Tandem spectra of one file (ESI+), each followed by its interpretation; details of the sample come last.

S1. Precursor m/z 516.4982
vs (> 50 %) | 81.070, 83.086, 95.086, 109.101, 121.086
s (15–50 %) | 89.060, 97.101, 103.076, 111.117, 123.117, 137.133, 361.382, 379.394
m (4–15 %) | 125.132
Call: Ion C31H66NO4+, likely [M+NH4]+ of C31H62O4; structure open. Observed at 11.2 min.
Peak assignments: m/z 81.070 C6H9+; m/z 83.086 C6H11+; m/z 95.086 C7H11+; m/z 97.101 C7H13+; m/z 103.076 C5H11O2+; m/z 109.101 C8H13+; m/z 111.117 C8H15+; m/z 121.086 C5H13O3+; m/z 123.117 C9H15+; m/z 125.132 C9H17+; m/z 137.133 C10H17+

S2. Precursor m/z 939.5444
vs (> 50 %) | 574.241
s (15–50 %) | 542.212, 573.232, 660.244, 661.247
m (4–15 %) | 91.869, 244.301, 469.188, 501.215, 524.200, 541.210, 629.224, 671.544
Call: No annotation. Observed at 11.9 min.

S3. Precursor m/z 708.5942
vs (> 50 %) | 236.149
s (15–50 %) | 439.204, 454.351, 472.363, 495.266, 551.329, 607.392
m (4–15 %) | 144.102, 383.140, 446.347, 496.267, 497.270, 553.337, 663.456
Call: Unassigned. Observed at 11.8 min.

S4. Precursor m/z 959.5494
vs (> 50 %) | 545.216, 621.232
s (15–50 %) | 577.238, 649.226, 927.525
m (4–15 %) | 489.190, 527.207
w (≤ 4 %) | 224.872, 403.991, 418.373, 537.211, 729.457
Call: No confident match or formula. Observed at 11.4 min.

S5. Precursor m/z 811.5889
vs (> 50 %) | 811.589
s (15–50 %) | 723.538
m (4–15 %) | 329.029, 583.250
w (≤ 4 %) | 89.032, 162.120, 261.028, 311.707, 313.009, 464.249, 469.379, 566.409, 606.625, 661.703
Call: No confident match or formula. Observed at 11.5 min.

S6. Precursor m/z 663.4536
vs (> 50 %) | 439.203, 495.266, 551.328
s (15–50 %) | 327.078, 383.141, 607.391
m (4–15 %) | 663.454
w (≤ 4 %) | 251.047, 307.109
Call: Level 2: Tris(2,4-di-tert-butylphenyl)phosphate | C42H63O4P | [M+H]+ | c1(C(C)(C)C)cc(C(C)(C)C)ccc1OP(=O)(Oc1ccc(C(C)(C)C)cc1C(C)(C)C)Oc1ccc(C(C)(C)C)cc1C(C)(C)C. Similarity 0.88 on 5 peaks. Observed at 11.9 min.
Peak assignments: m/z 383.141 C22H24O4P+; m/z 439.203 C26H32O4P+; m/z 495.266 C30H40O4P+; m/z 551.328 C34H48O4P+; m/z 607.391 C38H56O4P+ (loss of C4H8); m/z 663.454 precursor

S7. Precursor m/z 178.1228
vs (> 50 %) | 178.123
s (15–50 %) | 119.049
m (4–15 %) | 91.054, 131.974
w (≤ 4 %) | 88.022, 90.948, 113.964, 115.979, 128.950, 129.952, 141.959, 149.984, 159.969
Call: The ion is C11H16NO+. Observed at 14.7 min.
Peak assignments: m/z 91.054 C7H7+ (loss of C4H9NO); m/z 119.049 C8H7O+ (loss of C3H9N); m/z 178.123 precursor
Ranked candidates for C11H16NO [M]+: 12% [(E)-2-(4-hydroxyphenyl)ethenyl]-trimethylazanium, C[N+](C)(C)C=Cc1ccc(O)cc1; 10% trimethyl(phenacyl)azanium, C[N+](C)(C)CC(=O)c1ccccc1; 6% trimethyl-(4-methylbenzoyl)azanium, Cc1ccc(C(=O)[N+](C)(C)C)cc1; 5% (2-formylphenyl)methyl-trimethylazanium, C[N+](C)(C)Cc1ccccc1C=O; 67% something else

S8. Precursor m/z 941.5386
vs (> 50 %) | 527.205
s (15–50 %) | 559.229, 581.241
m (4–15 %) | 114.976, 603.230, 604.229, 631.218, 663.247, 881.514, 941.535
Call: Unknown. Observed at 12.1 min.

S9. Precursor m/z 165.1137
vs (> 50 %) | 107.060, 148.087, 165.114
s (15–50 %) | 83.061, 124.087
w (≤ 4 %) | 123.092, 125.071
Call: The ion is C8H13N4+. Observed at 13.7 min.
Peak assignments: m/z 83.061 C4H7N2+ (loss of C4H6N2); m/z 107.060 C6H7N2+ (loss of C2H6N2); m/z 124.087 C6H10N3+ (loss of C2H3N); m/z 148.087 C8H10N3+ (loss of NH3); m/z 165.114 precursor

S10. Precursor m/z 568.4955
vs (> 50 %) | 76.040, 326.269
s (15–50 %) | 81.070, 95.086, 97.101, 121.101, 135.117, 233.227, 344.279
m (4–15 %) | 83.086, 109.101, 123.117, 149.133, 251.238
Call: Ion C34H66NO5+, likely [M+H]+ of C34H65NO5; structure open. Observed at 11.3 min.
Peak assignments: m/z 76.040 C2H6NO2+; m/z 81.070 C6H9+; m/z 83.086 C6H11+; m/z 95.086 C7H11+; m/z 97.101 C7H13+; m/z 109.101 C8H13+; m/z 121.101 C9H13+; m/z 123.117 C9H15+; m/z 135.117 C10H15+; m/z 149.133 C11H17+; m/z 233.227 C17H29+; m/z 251.238 C17H31O+; m/z 326.269 C19H36NO3+; m/z 344.279 C19H38NO4+
Ranked candidates for C34H65NO5 [M+H]+: 48% CC(C)CCCCCCCCCCCC(=O)OC(CCCCCCCCCCCC(C)C)CC(=O)NCC(=O)O; 52% something else

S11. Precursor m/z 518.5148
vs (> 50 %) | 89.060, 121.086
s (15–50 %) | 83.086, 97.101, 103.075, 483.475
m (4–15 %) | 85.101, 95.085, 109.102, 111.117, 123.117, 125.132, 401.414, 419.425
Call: The ion is C31H68NO4+. This ion alone may not settle the call. Observed at 11.5 min.
Peak assignments: m/z 83.086 C6H11+; m/z 85.101 C6H13+; m/z 95.085 C7H11+; m/z 97.101 C7H13+; m/z 103.075 C5H11O2+; m/z 109.102 C8H13+; m/z 111.117 C8H15+; m/z 121.086 C5H13O3+; m/z 123.117 C9H15+; m/z 125.132 C9H17+; m/z 401.414 C29H53+; m/z 419.425 C29H55O+ (loss of C2H13NO3); m/z 483.475 C31H63O3+ (loss of H2O + NH3)

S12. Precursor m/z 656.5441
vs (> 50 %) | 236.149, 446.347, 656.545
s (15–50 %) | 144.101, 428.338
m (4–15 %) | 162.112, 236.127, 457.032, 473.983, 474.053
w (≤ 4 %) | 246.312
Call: Level 3: DGTS 28:0 | C38H73NO7 | [M+H]+. Sum composition; the individual chains are not resolved. Observed at 11.5 min.
Peak assignments: m/z 144.101 C7H14NO2+; m/z 162.112 C7H16NO3+; m/z 236.149 C10H22NO5+; m/z 428.338 C24H46NO5+; m/z 446.347 C24H48NO6+; m/z 656.545 precursor

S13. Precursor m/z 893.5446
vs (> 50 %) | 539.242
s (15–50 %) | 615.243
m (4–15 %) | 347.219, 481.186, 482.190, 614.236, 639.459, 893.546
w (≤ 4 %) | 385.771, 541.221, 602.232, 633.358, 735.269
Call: No confident match or formula. Observed at 12.8 min.

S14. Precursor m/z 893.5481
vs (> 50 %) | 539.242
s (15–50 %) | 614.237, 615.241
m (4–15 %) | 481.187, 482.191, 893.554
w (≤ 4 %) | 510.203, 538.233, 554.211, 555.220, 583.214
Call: Unassigned. Observed at 12.0 min.

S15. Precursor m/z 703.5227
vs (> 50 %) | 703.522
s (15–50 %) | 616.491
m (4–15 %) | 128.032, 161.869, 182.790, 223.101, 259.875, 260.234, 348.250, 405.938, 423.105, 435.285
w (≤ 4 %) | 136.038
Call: Unassigned. Observed at 10.8 min.

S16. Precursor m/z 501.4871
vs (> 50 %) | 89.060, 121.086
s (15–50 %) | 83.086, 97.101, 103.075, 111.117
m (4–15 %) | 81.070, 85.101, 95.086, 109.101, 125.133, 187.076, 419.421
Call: The ion is C31H65O4+. Observed at 11.4 min.
Peak assignments: m/z 81.070 C6H9+; m/z 83.086 C6H11+; m/z 85.101 C6H13+; m/z 95.086 C7H11+; m/z 97.101 C7H13+; m/z 103.075 C5H11O2+; m/z 109.101 C8H13+; m/z 111.117 C8H15+; m/z 121.086 C5H13O3+; m/z 125.133 C9H17+

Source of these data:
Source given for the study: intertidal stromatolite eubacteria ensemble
MS platform: Q Exactive
Preparation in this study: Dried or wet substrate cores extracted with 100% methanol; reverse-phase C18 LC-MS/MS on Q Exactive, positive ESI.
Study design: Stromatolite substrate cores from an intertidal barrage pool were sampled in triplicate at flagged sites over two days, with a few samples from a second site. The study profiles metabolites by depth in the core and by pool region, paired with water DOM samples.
Time: day 1
Core depth: bottom
Extract: methanol (100%)
Material: stromatolite substrate core
Setting: Lower of pool
Method: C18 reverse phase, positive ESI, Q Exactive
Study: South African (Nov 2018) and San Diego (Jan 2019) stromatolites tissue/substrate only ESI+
